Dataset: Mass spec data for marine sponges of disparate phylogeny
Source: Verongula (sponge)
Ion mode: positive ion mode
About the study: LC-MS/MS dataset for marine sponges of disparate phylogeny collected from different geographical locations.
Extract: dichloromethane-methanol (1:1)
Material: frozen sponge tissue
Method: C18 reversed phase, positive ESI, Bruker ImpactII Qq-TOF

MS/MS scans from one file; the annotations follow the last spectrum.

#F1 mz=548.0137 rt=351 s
68.0501=4 94.0654=17 [C6H8N+] 96.0447=8 [C5H6NO+] 110.0714=10 [C5H8N3+] 111.0554=3 119.0605=2 122.0716=2 123.0790=2 124.0869=12 [C6H10N3+] 125.0586=1 126.0660=3 134.0713=2 136.0869=100 [C7H10N3+] 137.0714=2 137.0895=7 138.0661=84 [C6H8N3O+] 139.0693=5 153.1131=2 155.0929=7 [C6H11N4O+] 179.0929=7 [C8H11N4O+] 181.0720=42 [C7H9N4O2+] 182.0748=3 206.1039=1 208.0831=14 [C8H10N5O2+] 276.8859=6 278.8842=3 292.8811=6 294.8792=3 317.8765=1 515.9888=26 [C17H20Br2N5O4+] 516.9914=5 517.9767=57 518.9803=10 519.9679=19 520.9707=4 548.0155=7 [C18H24Br2N5O5+ precursor]
#F2 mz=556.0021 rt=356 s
68.0501=5 [C4H6N+] 94.0653=5 [C6H8N+] 95.0677=2 96.0445=10 [C5H6NO+] 110.0715=4 [C5H8N3+] 111.0555=3 124.0865=3 125.0586=2 125.0839=2 126.0660=5 [C5H8N3O+] 136.0869=18 [C7H10N3+] 137.0585=2 137.0894=11 138.0659=100 [C6H8N3O+] 139.0688=15 140.0816=10 [C6H10N3O+] 151.0612=2 155.0926=8 181.0718=50 182.0744=9 208.0827=18 [C8H10N5O2+] 209.0850=4 278.8841=1 280.8819=6 294.8792=2 296.8768=8 321.8727=2 489.9546=2 503.9532=2 519.9779=2 520.9798=20 521.9643=66 [C17H7BrF2N7O6+] 522.9666=13 523.9764=5 [C17H9BrF2N7O6+] 553.0132=4 554.0086=3
#F3 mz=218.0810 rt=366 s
130.0289=8 143.0364=38 [C9H5NO+•] 158.0595=72 [C10H8NO+] 159.0628=9 176.0702=43 [C10H10NO2+] 177.0737=5 218.0809=100 [C12H12NO3+ precursor]

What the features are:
F1 (548.0137): Likely formula C18H23Br2N5O5 ([M+H]+, ion C18H24Br2N5O5+). (p = 0.92)
F2 (556.0021): Formula only (level 4): C18H12BrF2N7O7, [M+H]+.
F3 (218.0810): Likely formula C12H11NO3 ([M+H]+, ion C12H12NO3+). (p = 0.99).
Structure candidates for C12H11NO3 [M+H]+, most likely first: methyl 4-methoxyquinoline-2-carboxylate, COC(=O)c1cc(OC)c2ccccc2n1: 0.31 | something else: 0.69
